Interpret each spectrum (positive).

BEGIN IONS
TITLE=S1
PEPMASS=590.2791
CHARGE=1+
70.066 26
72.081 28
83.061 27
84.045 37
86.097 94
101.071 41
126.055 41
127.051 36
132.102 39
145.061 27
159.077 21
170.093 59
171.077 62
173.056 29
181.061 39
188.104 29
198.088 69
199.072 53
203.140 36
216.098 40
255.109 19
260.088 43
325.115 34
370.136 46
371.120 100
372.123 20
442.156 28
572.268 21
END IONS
Likely formula C23H39N7O11 ([M+H]+, ion C23H40N7O11+). Estimated probability 0.99. Observed at 1.3 min.

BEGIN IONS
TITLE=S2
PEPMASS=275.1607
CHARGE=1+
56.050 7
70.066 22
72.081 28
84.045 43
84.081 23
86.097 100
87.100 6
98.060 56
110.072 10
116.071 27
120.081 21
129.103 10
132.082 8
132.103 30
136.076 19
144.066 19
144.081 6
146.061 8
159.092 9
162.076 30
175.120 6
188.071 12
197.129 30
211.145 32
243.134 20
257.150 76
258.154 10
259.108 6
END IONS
Peaks explained: 257.150 C12H21N2O4+, 98.060 C5H8NO+, 86.097 C5H12N+, 84.045 C4H6NO+. Likely formula C12H22N2O5 ([M+H]+, ion C12H23N2O5+). Class: Carboxylic acids and derivatives. Estimated probability 0.97. Observed at 1.4 min.

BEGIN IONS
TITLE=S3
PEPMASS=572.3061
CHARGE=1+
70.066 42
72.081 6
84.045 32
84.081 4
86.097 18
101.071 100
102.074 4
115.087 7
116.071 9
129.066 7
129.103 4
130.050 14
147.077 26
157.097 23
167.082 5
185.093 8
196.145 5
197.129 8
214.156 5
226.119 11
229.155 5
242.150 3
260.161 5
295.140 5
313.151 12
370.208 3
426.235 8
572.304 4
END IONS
Fragments: 147.077 C5H11N2O3+, 101.071 C4H9N2O+, 84.045 C4H6NO+, 70.066 C4H8N+. Likely formula C24H41N7O9 ([M+H]+, ion C24H42N7O9+). Estimated probability 0.95. Observed at 1.1 min.

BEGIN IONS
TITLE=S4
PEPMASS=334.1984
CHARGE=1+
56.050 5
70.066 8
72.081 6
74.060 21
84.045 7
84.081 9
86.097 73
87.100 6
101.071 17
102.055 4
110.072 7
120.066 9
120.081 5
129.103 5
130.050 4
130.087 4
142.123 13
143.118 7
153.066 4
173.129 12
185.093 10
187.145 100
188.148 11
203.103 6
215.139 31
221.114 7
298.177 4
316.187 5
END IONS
Likely formula C14H27N3O6 ([M+H]+, ion C14H28N3O6+). Estimated probability 0.95. Observed at 0.5 min.
Possible structures for C14H27N3O6 [M+H]+ (probability): 0.19 Thr-Leu-Thr, CC(C)CC(NC(=O)C(N)C(C)O)C(=O)NC(C(=O)O)C(C)O | 0.11 Thr-Ile-Thr, CCC(C)C(NC(=O)C(N)C(C)O)C(=O)NC(C(=O)O)C(C)O | 0.70 other

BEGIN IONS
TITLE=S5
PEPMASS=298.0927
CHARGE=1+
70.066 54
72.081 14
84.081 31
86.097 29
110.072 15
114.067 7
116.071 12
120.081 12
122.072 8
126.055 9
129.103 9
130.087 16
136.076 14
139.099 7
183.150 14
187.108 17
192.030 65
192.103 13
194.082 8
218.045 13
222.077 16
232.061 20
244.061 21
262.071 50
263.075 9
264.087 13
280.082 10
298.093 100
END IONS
Peaks explained: 192.030 C9H6NO4+, 70.066 C4H8N+. Likely formula C13H15NO7 ([M+H]+, ion C13H16NO7+). Estimated probability 0.78. Observed at 0.7 min.

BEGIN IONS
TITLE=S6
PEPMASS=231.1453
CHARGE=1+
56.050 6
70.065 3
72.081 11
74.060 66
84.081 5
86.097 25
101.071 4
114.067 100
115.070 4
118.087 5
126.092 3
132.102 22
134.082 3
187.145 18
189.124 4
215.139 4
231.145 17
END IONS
Fragments: 132.102 C6H14NO2+, 114.067 C4H8N3O+, 86.097 C5H12N+, 74.060 C3H8NO+. Likely formula C9H18N4O3 ([M+H]+, ion C9H19N4O3+). Estimated probability 0.94. Observed at 0.5 min.
Possible structures for C9H18N4O3 [M+H]+ (probability): 0.21 CC(C)C(NC(=O)CN(C)C(=N)N)C(=O)O | 0.06 CC(NC(=N)N)C(=O)NC(C(=O)O)C(C)C (in silico) | 0.73 other

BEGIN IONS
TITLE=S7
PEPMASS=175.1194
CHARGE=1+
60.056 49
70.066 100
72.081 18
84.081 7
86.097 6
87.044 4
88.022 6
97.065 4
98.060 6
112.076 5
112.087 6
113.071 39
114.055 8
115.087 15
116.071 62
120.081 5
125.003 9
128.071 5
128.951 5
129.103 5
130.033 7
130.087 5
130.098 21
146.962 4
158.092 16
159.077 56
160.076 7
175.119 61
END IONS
Main product ions: 116.071 C5H10NO2+, 70.066 C4H8N+. The ion is C6H15N4O2+. Estimated probability 1.00. Observed at 0.7 min.

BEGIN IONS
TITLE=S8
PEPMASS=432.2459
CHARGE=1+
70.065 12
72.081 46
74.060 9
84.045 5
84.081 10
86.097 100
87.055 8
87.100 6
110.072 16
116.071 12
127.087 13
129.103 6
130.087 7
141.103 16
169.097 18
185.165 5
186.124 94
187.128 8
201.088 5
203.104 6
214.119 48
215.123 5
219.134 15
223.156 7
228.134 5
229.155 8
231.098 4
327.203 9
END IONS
Likely formula C18H33N5O7 ([M+H]+, ion C18H34N5O7+). Estimated probability 0.91. Observed at 1.1 min.
Possible structures for C18H33N5O7 [M+H]+ (probability): 0.12 CC(C)CC(NC(=O)C(NC(=O)C(N)CC(N)=O)C(C)C)C(=O)NC(CO)C(=O)O (in silico) | 0.88 other

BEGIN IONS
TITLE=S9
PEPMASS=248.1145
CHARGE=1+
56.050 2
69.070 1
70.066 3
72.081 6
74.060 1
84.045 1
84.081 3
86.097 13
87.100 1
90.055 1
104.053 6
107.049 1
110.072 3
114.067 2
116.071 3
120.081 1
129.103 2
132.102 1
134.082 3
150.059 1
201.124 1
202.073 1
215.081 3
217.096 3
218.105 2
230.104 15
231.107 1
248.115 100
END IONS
Fragment formulas: 230.104 C11H12N5O+, 116.071 C5H10NO2+, 110.072 C5H8N3+, 84.081 C5H10N+, 72.081 C4H10N+, 70.066 C4H8N+. Likely formula C11H13N5O2 ([M+H]+, ion C11H14N5O2+). Estimated probability 0.73. Observed at 0.9 min.

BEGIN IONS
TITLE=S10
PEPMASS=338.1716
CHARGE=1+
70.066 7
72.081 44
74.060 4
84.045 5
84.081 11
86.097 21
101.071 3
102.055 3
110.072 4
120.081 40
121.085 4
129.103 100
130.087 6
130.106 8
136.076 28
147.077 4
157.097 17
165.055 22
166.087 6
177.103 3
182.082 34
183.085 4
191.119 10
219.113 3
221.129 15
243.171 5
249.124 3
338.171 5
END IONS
Likely formula C16H23N3O5 ([M+H]+, ion C16H24N3O5+). Estimated probability 0.98. Observed at 1.1 min.
Possible structures for C16H23N3O5 [M+H]+ (probability): 0.19 Gly-Val-Tyr, CC(C)C(NC(=O)CN)C(=O)NC(Cc1ccc(O)cc1)C(=O)O | 0.04 Val-Gly-Tyr, CC(C)C(N)C(=O)NCC(=O)NC(Cc1ccc(O)cc1)C(=O)O | 0.77 other

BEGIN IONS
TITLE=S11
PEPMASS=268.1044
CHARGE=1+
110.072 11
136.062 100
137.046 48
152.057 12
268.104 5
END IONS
[M+H]+ of C10H13N5O4: Adenosine, Nc1ncnc2c1ncn2C1OC(CO)C(O)C1O. Estimated probability 0.90. Observed at 0.4 min.
Possible structures for C10H13N5O4 [M+H]+ (probability): 0.90 Adenosine, Nc1ncnc2c1ncn2C1OC(CO)C(O)C1O | 0.10 other

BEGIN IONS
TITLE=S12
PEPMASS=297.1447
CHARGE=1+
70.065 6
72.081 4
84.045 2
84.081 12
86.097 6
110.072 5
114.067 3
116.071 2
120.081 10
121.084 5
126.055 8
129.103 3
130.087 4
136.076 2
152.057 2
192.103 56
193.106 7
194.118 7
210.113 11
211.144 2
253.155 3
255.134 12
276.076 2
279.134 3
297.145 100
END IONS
Likely formula C14H20N2O5 ([M+H]+, ion C14H21N2O5+). Estimated probability 0.82. Observed at 0.6 min.
Possible structures for C14H20N2O5 [M+H]+ (probability): 0.10 CC(=O)NC(CCCCn1cc(O)c(=O)cc1C)C(=O)O (in silico) | 0.05 CC(=O)NC(CCCCn1ccc(=O)c(O)c1C)C(=O)O (in silico) | 0.03 CC(=O)NC(CCCCNCC(=O)c1ccco1)C(=O)O (in silico) | 0.82 other

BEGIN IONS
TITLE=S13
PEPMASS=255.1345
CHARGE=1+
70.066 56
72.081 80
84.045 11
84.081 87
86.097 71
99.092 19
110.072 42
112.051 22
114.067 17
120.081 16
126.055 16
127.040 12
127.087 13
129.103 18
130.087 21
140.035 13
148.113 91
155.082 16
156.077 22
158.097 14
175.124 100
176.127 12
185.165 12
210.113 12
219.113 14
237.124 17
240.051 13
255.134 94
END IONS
Fragment formulas: 175.124 C11H15N2+, 148.113 C10H14N+. Likely formula C12H18N2O4 ([M+H]+, ion C12H19N2O4+). Estimated probability 0.76. Observed at 0.8 min.

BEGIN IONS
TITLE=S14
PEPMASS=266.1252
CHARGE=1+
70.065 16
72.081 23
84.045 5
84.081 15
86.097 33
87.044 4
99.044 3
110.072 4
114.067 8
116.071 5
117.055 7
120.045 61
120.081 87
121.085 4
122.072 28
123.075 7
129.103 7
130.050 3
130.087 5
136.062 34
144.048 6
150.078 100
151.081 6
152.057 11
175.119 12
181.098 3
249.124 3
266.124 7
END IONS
Likely formula C11H15N5O3 ([M+H]+, ion C11H16N5O3+). Class: Purine nucleosides. Estimated probability 0.92. Observed at 0.5 min.

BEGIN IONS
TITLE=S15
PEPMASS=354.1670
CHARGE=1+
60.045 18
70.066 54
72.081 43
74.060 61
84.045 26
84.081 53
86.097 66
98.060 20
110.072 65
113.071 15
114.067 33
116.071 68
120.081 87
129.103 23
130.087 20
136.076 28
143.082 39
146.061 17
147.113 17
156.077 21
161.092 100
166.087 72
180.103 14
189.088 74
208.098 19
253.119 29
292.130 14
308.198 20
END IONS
Fragments: 189.088 C7H13N2O4+, 166.087 C9H12NO2+, 161.092 C6H13N2O3+, 120.081 C8H10N+, 116.071 C5H10NO2+, 86.097 C5H12N+. Likely formula C16H23N3O6 ([M+H]+, ion C16H24N3O6+). Class: Polypeptides. Estimated probability 0.96. Observed at 1.5 min.
Possible structures for C16H23N3O6 [M+H]+ (probability): 0.51 Thr-Ser-Phe, CC(O)C(N)C(=O)NC(CO)C(=O)NC(Cc1ccccc1)C(=O)O | 0.49 other

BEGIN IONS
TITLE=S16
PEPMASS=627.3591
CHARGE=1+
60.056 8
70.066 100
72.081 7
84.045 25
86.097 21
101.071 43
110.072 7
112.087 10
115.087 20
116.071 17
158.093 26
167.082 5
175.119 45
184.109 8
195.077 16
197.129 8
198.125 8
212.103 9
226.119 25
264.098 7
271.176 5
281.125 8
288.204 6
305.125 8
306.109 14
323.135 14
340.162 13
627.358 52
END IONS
Likely formula C26H46N10O8 ([M+H]+, ion C26H47N10O8+). Estimated probability 0.99. Observed at 0.6 min.

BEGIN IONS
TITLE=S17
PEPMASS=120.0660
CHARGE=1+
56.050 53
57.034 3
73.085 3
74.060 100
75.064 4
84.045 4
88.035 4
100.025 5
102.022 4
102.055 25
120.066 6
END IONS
Likely formula C4H9NO3 ([M+H]+, ion C4H10NO3+). Estimated probability 0.98. Observed at 0.2 min.
Possible structures for C4H9NO3 [M+H]+ (probability): 0.16 threonine, CC(O)C(N)C(=O)O | 0.84 other

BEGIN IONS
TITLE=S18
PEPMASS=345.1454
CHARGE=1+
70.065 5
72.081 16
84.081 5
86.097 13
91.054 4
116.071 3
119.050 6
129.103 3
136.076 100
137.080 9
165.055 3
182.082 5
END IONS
Diagnostic: 136.076 tyrosine immonium. C18H20N2O5, [M+H]+: Tyr-Tyr or an isomer (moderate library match). NC(Cc1ccc(O)cc1)C(=O)NC(Cc1ccc(O)cc1)C(=O)O. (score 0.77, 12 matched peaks). Observed at 1.1 min.

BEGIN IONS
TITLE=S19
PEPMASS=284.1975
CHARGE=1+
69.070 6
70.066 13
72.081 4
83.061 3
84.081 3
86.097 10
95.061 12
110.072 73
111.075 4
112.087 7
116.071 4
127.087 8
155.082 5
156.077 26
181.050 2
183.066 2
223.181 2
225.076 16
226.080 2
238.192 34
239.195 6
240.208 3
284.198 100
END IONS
Fragments: 238.192 C13H24N3O+, 156.077 C6H10N3O2+, 110.072 C5H8N3+, 95.061 C5H7N2+, 86.097 C5H12N+, 70.066 C4H8N+. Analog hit: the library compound | CCCCCCCCC(=O)NC(Cc1c[nH]cn1)C(=O)O | [M+H]+ | delta -12.0000 | -C. Ion C14H26N3O3+, neutral C14H25N3O3. Treat the relationship as a lead only. Observed at 1.4 min.

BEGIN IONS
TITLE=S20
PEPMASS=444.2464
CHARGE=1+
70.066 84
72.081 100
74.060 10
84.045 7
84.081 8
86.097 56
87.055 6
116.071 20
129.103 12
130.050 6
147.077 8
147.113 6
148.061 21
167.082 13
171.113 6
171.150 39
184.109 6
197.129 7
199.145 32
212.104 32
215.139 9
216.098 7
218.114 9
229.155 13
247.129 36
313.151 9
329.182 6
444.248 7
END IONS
Likely formula C19H33N5O7 ([M+H]+, ion C19H34N5O7+). Estimated probability 0.96. Observed at 1.3 min.

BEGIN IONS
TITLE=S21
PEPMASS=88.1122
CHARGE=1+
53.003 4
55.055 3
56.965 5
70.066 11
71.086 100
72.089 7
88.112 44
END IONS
The ion is C5H14N+. Estimated probability 0.93. Observed at 0.5 min.

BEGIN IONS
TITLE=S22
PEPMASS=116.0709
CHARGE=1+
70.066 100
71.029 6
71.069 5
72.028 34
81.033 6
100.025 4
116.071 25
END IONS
The ion is C5H10NO2+. Class: Carboxylic acids and derivatives. Possibly formed in the source. Estimated probability 1.00. Observed at 0.2 min.

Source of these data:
Source: Mus musculus
Mass spectrometer: Q-Exactive
Genotype: Apoe knockout
Material: feces
Dataset: ApoEKO IHC mousegut
